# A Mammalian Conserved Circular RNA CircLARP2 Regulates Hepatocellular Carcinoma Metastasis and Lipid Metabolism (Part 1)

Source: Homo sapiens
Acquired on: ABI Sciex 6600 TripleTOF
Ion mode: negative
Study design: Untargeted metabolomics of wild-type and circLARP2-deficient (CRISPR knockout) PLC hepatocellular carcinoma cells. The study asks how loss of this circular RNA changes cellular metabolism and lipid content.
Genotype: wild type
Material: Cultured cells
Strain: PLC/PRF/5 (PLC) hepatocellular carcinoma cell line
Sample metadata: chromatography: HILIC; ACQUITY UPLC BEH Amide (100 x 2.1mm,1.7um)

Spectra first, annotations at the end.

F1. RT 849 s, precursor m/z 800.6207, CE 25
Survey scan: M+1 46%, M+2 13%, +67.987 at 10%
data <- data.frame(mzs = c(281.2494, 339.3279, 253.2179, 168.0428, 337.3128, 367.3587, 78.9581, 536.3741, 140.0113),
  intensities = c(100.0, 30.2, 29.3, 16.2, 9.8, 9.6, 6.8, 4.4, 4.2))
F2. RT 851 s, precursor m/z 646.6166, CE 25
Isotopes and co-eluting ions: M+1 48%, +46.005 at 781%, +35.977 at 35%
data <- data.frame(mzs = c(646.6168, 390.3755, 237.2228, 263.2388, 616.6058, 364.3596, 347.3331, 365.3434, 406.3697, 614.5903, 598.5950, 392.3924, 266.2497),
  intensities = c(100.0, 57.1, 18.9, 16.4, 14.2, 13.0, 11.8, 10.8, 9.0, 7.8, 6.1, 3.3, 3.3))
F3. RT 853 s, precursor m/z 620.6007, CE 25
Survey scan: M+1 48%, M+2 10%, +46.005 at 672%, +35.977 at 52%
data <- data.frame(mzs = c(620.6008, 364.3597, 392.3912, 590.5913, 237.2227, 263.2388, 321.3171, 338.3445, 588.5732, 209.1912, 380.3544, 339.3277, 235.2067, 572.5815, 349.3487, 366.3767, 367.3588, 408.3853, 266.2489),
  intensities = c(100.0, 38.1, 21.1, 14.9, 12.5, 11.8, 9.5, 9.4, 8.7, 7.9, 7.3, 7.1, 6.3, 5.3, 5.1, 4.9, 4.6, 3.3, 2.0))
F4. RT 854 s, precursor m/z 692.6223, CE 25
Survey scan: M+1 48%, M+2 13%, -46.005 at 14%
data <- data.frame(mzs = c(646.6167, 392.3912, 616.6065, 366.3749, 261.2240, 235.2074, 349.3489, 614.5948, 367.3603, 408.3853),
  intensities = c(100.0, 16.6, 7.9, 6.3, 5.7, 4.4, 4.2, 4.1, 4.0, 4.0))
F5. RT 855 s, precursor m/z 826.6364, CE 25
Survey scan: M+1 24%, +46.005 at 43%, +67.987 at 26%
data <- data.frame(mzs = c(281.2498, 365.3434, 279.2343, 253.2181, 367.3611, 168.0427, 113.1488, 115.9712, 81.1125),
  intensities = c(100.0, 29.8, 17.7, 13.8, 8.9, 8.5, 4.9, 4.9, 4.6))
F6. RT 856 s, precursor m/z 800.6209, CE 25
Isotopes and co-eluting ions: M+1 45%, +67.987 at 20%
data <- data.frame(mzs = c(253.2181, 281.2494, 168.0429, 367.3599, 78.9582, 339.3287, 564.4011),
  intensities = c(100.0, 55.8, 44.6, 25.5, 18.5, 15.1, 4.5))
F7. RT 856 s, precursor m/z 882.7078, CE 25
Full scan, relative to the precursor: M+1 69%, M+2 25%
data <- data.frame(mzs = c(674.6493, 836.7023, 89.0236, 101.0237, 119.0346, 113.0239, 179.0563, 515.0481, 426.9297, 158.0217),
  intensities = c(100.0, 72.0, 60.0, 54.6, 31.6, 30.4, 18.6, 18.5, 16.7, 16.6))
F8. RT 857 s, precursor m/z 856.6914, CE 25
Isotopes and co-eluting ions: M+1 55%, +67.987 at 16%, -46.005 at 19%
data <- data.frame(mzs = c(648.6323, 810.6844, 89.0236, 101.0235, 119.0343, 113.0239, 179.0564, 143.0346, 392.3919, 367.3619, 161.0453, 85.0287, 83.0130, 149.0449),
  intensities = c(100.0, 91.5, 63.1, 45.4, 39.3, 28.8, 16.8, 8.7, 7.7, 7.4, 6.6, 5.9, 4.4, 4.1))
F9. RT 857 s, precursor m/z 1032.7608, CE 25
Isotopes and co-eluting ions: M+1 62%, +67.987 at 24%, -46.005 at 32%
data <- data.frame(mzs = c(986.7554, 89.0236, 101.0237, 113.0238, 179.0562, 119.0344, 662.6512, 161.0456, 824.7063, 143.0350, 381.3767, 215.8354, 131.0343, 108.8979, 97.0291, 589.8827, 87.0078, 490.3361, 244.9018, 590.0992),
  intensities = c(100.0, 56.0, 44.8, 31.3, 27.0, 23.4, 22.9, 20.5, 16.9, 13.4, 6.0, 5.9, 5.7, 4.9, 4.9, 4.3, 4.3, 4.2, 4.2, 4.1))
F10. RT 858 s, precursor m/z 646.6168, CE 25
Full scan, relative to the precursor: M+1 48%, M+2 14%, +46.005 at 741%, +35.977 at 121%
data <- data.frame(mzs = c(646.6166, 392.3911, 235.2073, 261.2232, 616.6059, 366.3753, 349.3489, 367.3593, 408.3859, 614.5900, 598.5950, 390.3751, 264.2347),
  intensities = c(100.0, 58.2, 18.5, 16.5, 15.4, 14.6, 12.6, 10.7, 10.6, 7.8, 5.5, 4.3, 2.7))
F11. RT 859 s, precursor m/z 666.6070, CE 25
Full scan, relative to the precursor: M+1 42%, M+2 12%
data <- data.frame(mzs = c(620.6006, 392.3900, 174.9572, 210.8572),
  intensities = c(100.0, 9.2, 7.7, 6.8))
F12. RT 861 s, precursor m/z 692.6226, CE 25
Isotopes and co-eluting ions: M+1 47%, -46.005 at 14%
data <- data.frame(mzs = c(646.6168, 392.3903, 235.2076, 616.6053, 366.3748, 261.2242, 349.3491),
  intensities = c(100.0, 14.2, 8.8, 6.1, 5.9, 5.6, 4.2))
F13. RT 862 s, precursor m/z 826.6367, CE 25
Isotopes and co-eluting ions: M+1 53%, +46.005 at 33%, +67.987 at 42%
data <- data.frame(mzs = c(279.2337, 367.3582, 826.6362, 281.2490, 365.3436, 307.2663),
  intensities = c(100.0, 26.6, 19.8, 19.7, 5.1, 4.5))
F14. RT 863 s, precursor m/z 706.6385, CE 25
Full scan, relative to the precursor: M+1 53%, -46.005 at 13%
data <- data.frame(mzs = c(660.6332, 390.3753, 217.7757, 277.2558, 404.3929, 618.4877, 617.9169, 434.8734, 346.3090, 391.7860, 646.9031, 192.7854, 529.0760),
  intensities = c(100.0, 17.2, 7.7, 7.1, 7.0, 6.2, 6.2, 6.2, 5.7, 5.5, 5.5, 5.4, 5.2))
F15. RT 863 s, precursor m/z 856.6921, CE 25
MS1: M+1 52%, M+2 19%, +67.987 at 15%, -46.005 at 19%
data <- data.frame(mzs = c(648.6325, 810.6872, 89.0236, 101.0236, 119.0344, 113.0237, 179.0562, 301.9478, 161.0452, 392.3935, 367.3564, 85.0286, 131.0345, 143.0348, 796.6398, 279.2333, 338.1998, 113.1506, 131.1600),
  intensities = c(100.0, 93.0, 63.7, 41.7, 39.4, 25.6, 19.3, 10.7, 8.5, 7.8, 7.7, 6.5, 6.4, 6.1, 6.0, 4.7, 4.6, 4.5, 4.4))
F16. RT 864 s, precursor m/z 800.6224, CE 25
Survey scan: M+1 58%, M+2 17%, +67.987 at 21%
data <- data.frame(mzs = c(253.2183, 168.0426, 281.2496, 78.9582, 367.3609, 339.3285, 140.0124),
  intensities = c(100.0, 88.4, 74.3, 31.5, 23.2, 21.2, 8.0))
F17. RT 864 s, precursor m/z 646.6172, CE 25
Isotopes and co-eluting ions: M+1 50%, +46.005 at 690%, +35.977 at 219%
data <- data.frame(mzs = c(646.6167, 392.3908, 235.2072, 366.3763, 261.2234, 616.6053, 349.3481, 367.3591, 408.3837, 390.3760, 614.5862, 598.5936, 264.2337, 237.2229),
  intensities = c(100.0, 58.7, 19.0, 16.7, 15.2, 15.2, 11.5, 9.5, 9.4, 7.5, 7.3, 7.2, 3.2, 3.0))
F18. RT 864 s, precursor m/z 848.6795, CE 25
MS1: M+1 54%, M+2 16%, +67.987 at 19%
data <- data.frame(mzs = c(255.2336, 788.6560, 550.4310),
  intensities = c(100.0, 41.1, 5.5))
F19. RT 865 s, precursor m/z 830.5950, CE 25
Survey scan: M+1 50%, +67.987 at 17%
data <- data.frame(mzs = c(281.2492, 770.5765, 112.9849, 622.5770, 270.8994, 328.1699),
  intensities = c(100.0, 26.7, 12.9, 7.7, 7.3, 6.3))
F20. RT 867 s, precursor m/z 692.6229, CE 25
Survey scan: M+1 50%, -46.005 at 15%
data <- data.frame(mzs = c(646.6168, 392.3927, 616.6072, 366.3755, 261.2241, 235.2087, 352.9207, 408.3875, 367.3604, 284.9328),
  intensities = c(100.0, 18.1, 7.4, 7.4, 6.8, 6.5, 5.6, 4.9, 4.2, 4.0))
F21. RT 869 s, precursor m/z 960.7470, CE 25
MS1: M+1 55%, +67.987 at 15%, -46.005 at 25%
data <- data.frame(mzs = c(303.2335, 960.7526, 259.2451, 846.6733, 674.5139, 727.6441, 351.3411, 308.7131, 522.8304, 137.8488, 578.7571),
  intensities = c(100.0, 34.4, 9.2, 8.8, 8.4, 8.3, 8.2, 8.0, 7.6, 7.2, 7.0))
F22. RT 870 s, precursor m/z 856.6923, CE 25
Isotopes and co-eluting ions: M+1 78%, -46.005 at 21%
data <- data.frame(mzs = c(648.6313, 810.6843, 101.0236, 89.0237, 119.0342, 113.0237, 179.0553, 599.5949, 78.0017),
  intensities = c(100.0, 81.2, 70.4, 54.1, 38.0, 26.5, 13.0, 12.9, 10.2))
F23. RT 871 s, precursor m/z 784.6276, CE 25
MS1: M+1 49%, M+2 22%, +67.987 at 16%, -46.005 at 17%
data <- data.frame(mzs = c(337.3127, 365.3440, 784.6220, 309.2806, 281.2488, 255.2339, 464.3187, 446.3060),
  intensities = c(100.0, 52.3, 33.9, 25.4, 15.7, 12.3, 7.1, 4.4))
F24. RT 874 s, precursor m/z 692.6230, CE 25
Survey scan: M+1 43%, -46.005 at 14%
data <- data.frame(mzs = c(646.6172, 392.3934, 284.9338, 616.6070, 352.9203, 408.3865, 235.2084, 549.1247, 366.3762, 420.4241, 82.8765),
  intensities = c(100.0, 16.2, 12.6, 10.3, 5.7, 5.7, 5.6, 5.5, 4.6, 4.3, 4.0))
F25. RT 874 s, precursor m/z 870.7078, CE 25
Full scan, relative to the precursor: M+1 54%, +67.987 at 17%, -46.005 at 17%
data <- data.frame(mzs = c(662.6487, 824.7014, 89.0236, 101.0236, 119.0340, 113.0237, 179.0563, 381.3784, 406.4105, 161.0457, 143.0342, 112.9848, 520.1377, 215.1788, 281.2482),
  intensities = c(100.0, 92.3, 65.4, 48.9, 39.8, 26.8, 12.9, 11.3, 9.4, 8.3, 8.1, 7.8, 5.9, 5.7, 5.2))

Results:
F1 (800.6207): [M-H]- of PE 18:1_22:0, C45H88NO8P (rule-based lipid annotation).
Peak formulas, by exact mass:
  536.3741 C27H55NO7P-
  367.3587 C24H47O2-
  339.3279 C22H43O2-
  337.3128 C22H41O2-
  281.2494 C18H33O2-
  253.2179 C16H29O2-
  168.0428 C4H11NO4P-
  140.0113 C2H7NO4P-
F2 (646.6166): The ion is C42H80NO3-.
Peak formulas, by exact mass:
  646.6168 precursor
  616.6058 C41H78NO2- (CH2O lost)
  614.5903 C41H76NO2- (CH4O lost)
  598.5950 C41H76NO- (CH4O2 lost)
  406.3697 C26H48NO2-
  390.3755 C26H48NO-
  365.3434 C24H45O2-
  364.3596 C24H46NO-
  347.3331 C24H43O-
  266.2497 C17H32NO-
  263.2388 C18H31O-
  237.2228 C16H29O-
F3 (620.6007): Level 3: C40H79NO3 | [M-H]- | Cer 40:1;O2 or isomer. Sum composition; the individual chains are not resolved.
Peak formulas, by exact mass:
  620.6008 precursor
  588.5732 C39H74NO2- (CH4O lost)
  392.3912 C26H50NO-
  380.3544 C24H46NO2-
  367.3588 C24H47O2-
  364.3597 C24H46NO-
  349.3487 C24H45O-
  339.3277 C22H43O2-
  338.3445 C22H44NO-
  321.3171 C22H41O-
  263.2388 C18H31O-
  237.2227 C16H29O-
  235.2067 C16H27O-
  209.1912 C14H25O-
F4 (692.6223): The ion is C43H82NO5-.
Peak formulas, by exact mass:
  646.6167 C42H80NO3- (CH2O2 lost)
  616.6065 C41H78NO2- (C2H4O3 lost)
  408.3853 C26H50NO2-
  392.3912 C26H50NO-
  367.3603 C24H47O2-
  366.3749 C24H48NO-
  349.3489 C24H45O-
  261.2240 C18H29O-
  235.2074 C16H27O-
F5 (826.6364): The ion is C47H89NO8P-. Class: Glycerophospholipids.
Peak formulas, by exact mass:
  365.3434 C24H45O2-
  281.2498 C18H33O2-
  279.2343 C18H31O2-
  253.2181 C16H29O2-
  168.0427 C4H11NO4P-
F6 (800.6209): Lipid: PE 40:1 (C45H88NO8P, [M-H]-).
Peak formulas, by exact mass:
  367.3599 C24H47O2-
  339.3287 C22H43O2-
  281.2494 C18H33O2-
  253.2181 C16H29O2-
  168.0429 C4H11NO4P-
F7 (882.7078): The ion is C51H96NO10-.
Peak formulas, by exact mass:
  836.7023 C50H94NO8- (CH2O2 lost)
  674.6493 C44H84NO3-
  179.0563 C6H11O6-
  158.0217 C6H6O5-•
  119.0346 C4H7O4-
  113.0239 C5H5O3-
F8 (856.6914): The ion is C49H94NO10-.
Peak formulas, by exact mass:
  810.6844 C48H92NO8- (CH2O2 lost)
  648.6323 C42H82NO3-
  392.3919 C26H50NO-
  179.0564 C6H11O6-
  161.0453 C6H9O5-
  143.0346 C6H7O4-
  119.0343 C4H7O4-
  113.0239 C5H5O3-
F9 (1032.7608): The ion is C56H106NO15-. Class: Sphingolipids.
Peak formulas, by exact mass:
  986.7554 C55H104NO13- (CH2O2 lost)
  179.0562 C6H11O6-
  161.0456 C6H9O5-
  143.0350 C6H7O4-
  119.0344 C4H7O4-
  113.0238 C5H5O3-
  97.0291 C5H5O2-
F10 (646.6168): The ion is C42H80NO3-.
Peak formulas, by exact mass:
  646.6166 precursor
  616.6059 C41H78NO2- (CH2O lost)
  614.5900 C41H76NO2- (CH4O lost)
  598.5950 C41H76NO- (CH4O2 lost)
  408.3859 C26H50NO2-
  392.3911 C26H50NO-
  390.3751 C26H48NO-
  367.3593 C24H47O2-
  366.3753 C24H48NO-
  349.3489 C24H45O-
  264.2347 C17H30NO-
  261.2232 C18H29O-
  235.2073 C16H27O-
F11 (666.6070): The ion is C41H80NO5-. Class: Sphingolipids.
Peak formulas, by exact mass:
  620.6006 C40H78NO3- (CH2O2 lost)
  392.3900 C26H50NO-
F12 (692.6226): The ion is C43H82NO5-.
Peak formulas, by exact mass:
  646.6168 C42H80NO3- (CH2O2 lost)
  616.6053 C41H78NO2- (C2H4O3 lost)
  392.3903 C26H50NO-
  366.3748 C24H48NO-
  349.3491 C24H45O-
  235.2076 C16H27O-
F13 (826.6367): The ion is C47H89NO8P-.
Peak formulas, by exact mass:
  826.6362 precursor
  367.3582 C24H47O2-
  365.3436 C24H45O2-
  281.2490 C18H33O2-
  279.2337 C18H31O2-
F14 (706.6385): The ion is C44H84NO5-.
Peak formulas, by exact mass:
  660.6332 C43H82NO3- (CH2O2 lost)
  390.3753 C26H48NO-
F15 (856.6921): The ion is C49H94NO10-.
Peak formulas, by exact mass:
  810.6872 C48H92NO8- (CH2O2 lost)
  648.6325 C42H82NO3-
  279.2333 C18H31O2-
  179.0562 C6H11O6-
  161.0452 C6H9O5-
  143.0348 C6H7O4-
  131.0345 C5H7O4-
  119.0344 C4H7O4-
  113.0237 C5H5O3-
F16 (800.6224): [M-H]- of PE 40:1, C45H88NO8P (rule-based lipid annotation).
Peak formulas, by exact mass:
  339.3285 C22H43O2-
  281.2496 C18H33O2-
  253.2183 C16H29O2-
  168.0426 C4H11NO4P-
  140.0124 C2H7NO4P-
F17 (646.6172): The ion is C42H80NO3-.
Peak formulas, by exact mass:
  646.6167 precursor
  616.6053 C41H78NO2- (CH2O lost)
  598.5936 C41H76NO- (CH4O2 lost)
  392.3908 C26H50NO-
  390.3760 C26H48NO-
  367.3591 C24H47O2-
  349.3481 C24H45O-
  264.2337 C17H30NO-
  261.2234 C18H29O-
  237.2229 C16H29O-
  235.2072 C16H27O-
F18 (848.6795): Likely formula C46H94NO7P ([M+HCOO]-, ion C47H95NO9P-).
Peak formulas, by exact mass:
  788.6560 C45H91NO7P- (C2H4O2 lost)
  255.2336 C16H31O2-
F19 (830.5950): PC 18:1_18:1, C44H84NO8P, [M+HCOO]-; phosphatidylcholine by its class-specific fragments.
Peak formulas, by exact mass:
  328.1699 C16H27NO4P-
  281.2492 C18H33O2-
F20 (692.6229): The ion is C43H82NO5-.
Peak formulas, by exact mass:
  646.6168 C42H80NO3- (CH2O2 lost)
  616.6072 C41H78NO2- (C2H4O3 lost)
  366.3755 C24H48NO-
  261.2241 C18H29O-
F21 (960.7470): The ion is C57H103NO8P-.
Peak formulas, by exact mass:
  960.7526 precursor
  674.5139 C37H73NO7P-
  303.2335 C20H31O2-
F22 (856.6923): The ion is C49H94NO10-.
Peak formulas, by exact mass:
  810.6843 C48H92NO8- (CH2O2 lost)
  648.6313 C42H82NO3-
  89.0237 C3H5O3-
F23 (784.6276): The ion is C45H87NO7P-.
Peak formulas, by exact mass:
  784.6220 precursor
  446.3060 C23H45NO5P-
  365.3440 C24H45O2-
  337.3127 C22H41O2-
  309.2806 C20H37O2-
  281.2488 C18H33O2-
  255.2339 C16H31O2-
F24 (692.6230): The ion is C43H82NO5-.
Peak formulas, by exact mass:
  646.6172 C42H80NO3- (CH2O2 lost)
  616.6070 C41H78NO2- (C2H4O3 lost)
  408.3865 C26H50NO2-
  366.3762 C24H48NO-
F25 (870.7078): The ion is C50H96NO10-.
Peak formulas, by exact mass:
  824.7014 C49H94NO8- (CH2O2 lost)
  662.6487 C43H84NO3-
  179.0563 C6H11O6-
  161.0457 C6H9O5-
